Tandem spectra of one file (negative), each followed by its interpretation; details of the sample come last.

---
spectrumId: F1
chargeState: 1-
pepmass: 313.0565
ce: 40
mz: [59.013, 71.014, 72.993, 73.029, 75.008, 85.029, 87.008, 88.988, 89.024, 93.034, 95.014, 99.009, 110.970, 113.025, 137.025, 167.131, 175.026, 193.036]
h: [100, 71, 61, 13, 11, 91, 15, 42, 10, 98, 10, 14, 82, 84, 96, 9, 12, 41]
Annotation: Ion C13H13O9-, likely [M-H]- of C13H14O9; structure open. Class: Organooxygen compounds. It comes off at 435 s.
Assigned peaks: m/z 193.036 C6H9O7-; m/z 137.025 C7H5O3-; m/z 113.025 C5H5O3-; m/z 99.009 C4H3O3-; m/z 95.014 C5H3O2-; m/z 93.034 C6H5O-; m/z 89.024 C3H5O3-; m/z 88.988 C2HO4-; m/z 87.008 C3H3O3-; m/z 85.029 C4H5O2-; m/z 75.008 C2H3O3-; m/z 73.029 C3H5O2-; m/z 72.993 C2HO3-; m/z 71.014 C3H3O2-; m/z 59.013 C2H3O2-
Possible structures for C13H14O9 [M-H]- (probability): O=C(OC1OC(C(=O)O)C(O)C(O)C1O)c1ccc(O)cc1, p=10%; 1-Salicylate glucuronide, O=C(O)c1ccccc1OC1OC(C(=O)O)C(O)C(O)C1O, p=5%; Salicylacyl glucuronide, O=C(OC1OC(C(=O)O)C(O)C(O)C1O)c1ccccc1O, p=3%; other, p=82%

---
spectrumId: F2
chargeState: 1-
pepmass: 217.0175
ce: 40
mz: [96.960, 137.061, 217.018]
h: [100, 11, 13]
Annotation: Ion C8H9O5S-, likely [M-H]- of C8H10O5S; structure open. It comes off at 448 s.
Assigned peaks: m/z 217.018 precursor; m/z 137.061 C8H9O2- (SO3 lost); m/z 96.960 HO4S-

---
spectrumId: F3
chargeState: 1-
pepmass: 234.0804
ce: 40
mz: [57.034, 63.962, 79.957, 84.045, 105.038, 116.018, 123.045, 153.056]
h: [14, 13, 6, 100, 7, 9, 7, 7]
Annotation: Ion C9H16NO4S-, likely [M-H]- of C9H17NO4S; structure open. Class: Carboxylic acids and derivatives. It comes off at 432 s.
Assigned peaks: m/z 153.056 C8H9O3- (CH7NOS lost); m/z 123.045 C7H7O2-; m/z 116.018 C4H6NOS-; m/z 105.038 C4H9OS-; m/z 84.045 C4H6NO-; m/z 57.034 C3H5O-

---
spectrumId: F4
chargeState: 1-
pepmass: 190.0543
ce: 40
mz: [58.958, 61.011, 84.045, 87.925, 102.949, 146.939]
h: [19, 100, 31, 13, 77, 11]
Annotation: The ion is C7H12NO3S-. Class: Carboxylic acids and derivatives. It comes off at 446 s.
Assigned peaks: m/z 84.045 C4H6NO-; m/z 61.011 C2H5S-

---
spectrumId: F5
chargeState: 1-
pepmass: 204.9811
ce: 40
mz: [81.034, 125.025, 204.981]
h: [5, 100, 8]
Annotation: The ion is C6H5O6S-. It comes off at 429 s.
Assigned peaks: m/z 204.981 precursor; m/z 125.025 C6H5O3- (SO3 lost); m/z 81.034 C5H5O-

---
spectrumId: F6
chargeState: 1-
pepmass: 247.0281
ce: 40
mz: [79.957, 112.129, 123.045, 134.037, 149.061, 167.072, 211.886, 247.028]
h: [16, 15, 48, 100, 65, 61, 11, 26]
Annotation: Ion C9H11O6S-, likely [M-H]- of C9H12O6S; structure open. It comes off at 450 s.
Assigned peaks: m/z 247.028 precursor; m/z 167.072 C9H11O3- (SO3 lost); m/z 149.061 C9H9O2- (H2O4S lost); m/z 134.037 C8H6O2-•; m/z 123.045 C7H7O2-

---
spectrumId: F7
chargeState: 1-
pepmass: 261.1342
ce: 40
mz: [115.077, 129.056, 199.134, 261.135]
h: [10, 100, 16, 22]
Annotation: Ion C12H21O6-, likely [M-H]- of C12H22O6; structure open. Class: Fatty Acyls. It comes off at 445 s.
Assigned peaks: m/z 261.135 precursor; m/z 199.134 C11H19O3- (CH2O3 lost); m/z 129.056 C6H9O3-; m/z 115.077 C6H11O2-
Possible structures for C12H22O6 [M-H]- (probability): 2,3-dihydroxy-2,3-bis(2-methylpropyl)butanedioic acid, CC(C)CC(O)(C(=O)O)C(O)(CC(C)C)C(=O)O, p=11%; 2,3-dibutyl-2,3-dihydroxybutanedioic acid, CCCCC(O)(C(=O)O)C(O)(CCCC)C(=O)O, p=11%; 2,3-di(butan-2-yl)-2,3-dihydroxybutanedioic acid, CCC(C)C(O)(C(=O)O)C(O)(C(=O)O)C(C)CC, p=4%; other, p=74%

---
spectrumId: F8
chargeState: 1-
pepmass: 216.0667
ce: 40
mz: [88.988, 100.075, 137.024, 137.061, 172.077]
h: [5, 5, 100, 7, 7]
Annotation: Ion C12H10NO3-, likely [M-H]- of C12H11NO3; structure open. It comes off at 453 s.
Assigned peaks: m/z 172.077 C11H10NO- (CO2 lost); m/z 137.024 C7H5O3- (C5H5N lost)

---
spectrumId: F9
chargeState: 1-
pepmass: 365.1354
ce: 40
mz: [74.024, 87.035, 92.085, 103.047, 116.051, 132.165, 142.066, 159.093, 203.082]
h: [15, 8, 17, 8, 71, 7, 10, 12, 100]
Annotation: Ion C17H21N2O7-, likely [M-H]- of C17H22N2O7; structure open. Class: Carboxylic acids and derivatives. It comes off at 451 s.
Assigned peaks: m/z 203.082 C11H11N2O2-; m/z 159.093 C10H11N2-; m/z 142.066 C10H8N-; m/z 116.051 C8H6N-; m/z 74.024 C2H4NO2-
Possible structures for C17H22N2O7 [M-H]- (probability): 1-beta-D-Glucopyranosyl-L-tryptophan, NC(Cc1cn(C2OC(CO)C(O)C(O)C2O)c2ccccc12)C(=O)O, p=7%; N-(1-Deoxy-1-fructosyl)tryptophan, O=C(O)C(Cc1c[nH]c2ccccc12)NCC1(O)OC(CO)C(O)C1O, p=5%; NC(Cc1c[nH]c2ccccc12)C(=O)OCC1OC(O)C(O)C(O)C1O, p=5%; NC(Cc1c[nH]c2ccccc12)C(=O)OCC1OC(O)(CO)C(O)C1O, p=3%; NC(Cc1c[nH]c2ccccc12)C(=O)OC1C(O)OC(CO)C(O)C1O, p=3%; other, p=77%

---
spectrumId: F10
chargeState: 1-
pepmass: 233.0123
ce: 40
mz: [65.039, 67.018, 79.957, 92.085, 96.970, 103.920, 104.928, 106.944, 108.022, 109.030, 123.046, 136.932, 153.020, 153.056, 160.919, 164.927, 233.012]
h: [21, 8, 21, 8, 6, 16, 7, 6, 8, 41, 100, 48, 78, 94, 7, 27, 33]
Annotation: Ion C8H9O6S-, likely [M-H]- of C8H10O6S; structure open. Class: Organic sulfuric acids and derivatives. It comes off at 427 s.
Assigned peaks: m/z 233.012 precursor; m/z 153.056 C8H9O3- (SO3 lost); m/z 153.020 C7H5O4- (CH4O2S lost); m/z 123.046 C7H7O2-; m/z 109.030 C6H5O2-; m/z 67.018 C4H3O-; m/z 65.039 C5H5-

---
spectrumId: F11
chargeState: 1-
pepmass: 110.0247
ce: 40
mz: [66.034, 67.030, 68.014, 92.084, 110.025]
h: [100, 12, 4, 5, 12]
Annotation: Ion C5H4NO2-, likely [M-H]- of C5H5NO2; structure open. It comes off at 447 s.
Assigned peaks: m/z 110.025 precursor; m/z 68.014 C3H2NO- (C2H2O lost); m/z 66.034 C4H4N- (CO2 lost)
Possible structures for C5H5NO2 [M-H]- (probability): 3-methylpyrrole-2,5-dione, CC1=CC(=O)NC1=O, p=14%; Pyrrole-2-carboxylic acid, O=C(O)c1ccc[nH]1, p=10%; 2,3-Dihydroxypyridine, Oc1cccnc1O, p=7%; other, p=69%

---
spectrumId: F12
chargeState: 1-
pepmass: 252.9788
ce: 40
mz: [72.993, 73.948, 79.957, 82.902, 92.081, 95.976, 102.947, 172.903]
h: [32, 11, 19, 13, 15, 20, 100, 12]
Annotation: The ion is C8H6NaO6S-. Class: Organic sulfuric acids and derivatives. This ion alone may not settle the call. It comes off at 453 s.
Assigned peaks: m/z 102.947 NaO3S-; m/z 72.993 C2HO3-

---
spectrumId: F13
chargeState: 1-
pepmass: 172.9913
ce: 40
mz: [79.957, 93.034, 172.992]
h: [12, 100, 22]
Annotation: [M-H]- of C6H6O4S: Phenylsulfate, O=S(=O)(O)Oc1ccccc1. Class: Organic sulfuric acids and derivatives. It comes off at 442 s.
Assigned peaks: m/z 172.992 precursor; m/z 93.034 C6H5O- (piece *Oc1ccccc1)
Possible structures for C6H6O4S [M-H]- (probability): Phenylsulfate, O=S(=O)(O)Oc1ccccc1, p=94%; other, p=6%

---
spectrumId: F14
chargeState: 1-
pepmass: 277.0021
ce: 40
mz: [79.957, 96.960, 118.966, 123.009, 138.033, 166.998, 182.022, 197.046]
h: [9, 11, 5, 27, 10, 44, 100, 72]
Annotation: The ion is C9H9O8S-. Class: Benzene and substituted derivatives. It comes off at 444 s.
Assigned peaks: m/z 197.046 C9H9O5- (SO3 lost); m/z 182.022 C8H6O5-•; m/z 96.960 HO4S-

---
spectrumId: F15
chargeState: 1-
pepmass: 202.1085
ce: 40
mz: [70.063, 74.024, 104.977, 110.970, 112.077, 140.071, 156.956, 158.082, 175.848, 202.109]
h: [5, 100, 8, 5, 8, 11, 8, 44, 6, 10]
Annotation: Ion C9H16NO4-, likely [M-H]- of C9H17NO4; structure open. Class: Carboxylic acids and derivatives. It comes off at 451 s.
Assigned peaks: m/z 202.109 precursor; m/z 158.082 C7H12NO3- (C2H4O lost); m/z 140.071 C7H10NO2- (C2H6O2 lost); m/z 112.077 C6H10NO- (C3H6O3 lost); m/z 74.024 C2H4NO2-
Possible structures for C9H17NO4 [M-H]- (probability): Thr-C5:0, CCCCC(=O)NC(C(=O)O)C(C)O (in silico), p=9%; 3-hydroxy-2-(3-methylbutanoylamino)butanoic acid, CC(C)CC(=O)NC(C(=O)O)C(C)O (in silico), p=6%; other, p=85%

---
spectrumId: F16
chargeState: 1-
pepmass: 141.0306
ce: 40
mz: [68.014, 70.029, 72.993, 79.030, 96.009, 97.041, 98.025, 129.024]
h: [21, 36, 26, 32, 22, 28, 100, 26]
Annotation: The ion is C5H5N2O3-. It comes off at 441 s.
Assigned peaks: m/z 98.025 C4H4NO2- (HNCO lost); m/z 97.041 C4H5N2O- (CO2 lost); m/z 96.009 C4H2NO2- (CH3NO lost); m/z 79.030 C4H3N2- (CH2O3 lost); m/z 72.993 C2HO3- (C3H4N2 lost); m/z 70.029 C3H4NO- (C2HNO2 lost); m/z 68.014 C3H2NO- (C2H3NO2 lost)

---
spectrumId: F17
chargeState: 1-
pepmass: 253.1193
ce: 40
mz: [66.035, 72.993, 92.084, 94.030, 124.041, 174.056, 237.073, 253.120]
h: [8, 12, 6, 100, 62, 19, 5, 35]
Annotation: Best formula C12H18N2O4 as [M-H]-; not identified further. It comes off at 432 s.
Assigned peaks: m/z 253.120 precursor; m/z 174.056 C10H8NO2- (C2H9NO2 lost); m/z 124.041 C6H6NO2-; m/z 94.030 C5H4NO-; m/z 72.993 C2HO3-; m/z 66.035 C4H4N-

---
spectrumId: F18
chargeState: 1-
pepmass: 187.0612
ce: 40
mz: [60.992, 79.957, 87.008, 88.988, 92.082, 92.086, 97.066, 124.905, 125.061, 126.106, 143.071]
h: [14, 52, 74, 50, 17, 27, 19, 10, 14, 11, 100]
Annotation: The ion is C8H11O5-. It comes off at 439 s.
Assigned peaks: m/z 143.071 C7H11O3- (CO2 lost); m/z 125.061 C7H9O2- (CH2O3 lost); m/z 97.066 C6H9O- (C2H2O4 lost); m/z 88.988 C2HO4- (C6H10O lost); m/z 87.008 C3H3O3-; m/z 60.992 CHO3-
Possible structures for C8H12O5 [M-H]- (probability): CC1C(=O)OC(C)(C(=O)O)C1(C)O, p=12%; other, p=88%

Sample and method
Species: Canis lupus familiaris
Instrument: Thermo Q Exactive Orbitrap
Study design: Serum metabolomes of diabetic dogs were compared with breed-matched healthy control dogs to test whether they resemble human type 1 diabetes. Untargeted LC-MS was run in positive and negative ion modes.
Material: serum
Sample: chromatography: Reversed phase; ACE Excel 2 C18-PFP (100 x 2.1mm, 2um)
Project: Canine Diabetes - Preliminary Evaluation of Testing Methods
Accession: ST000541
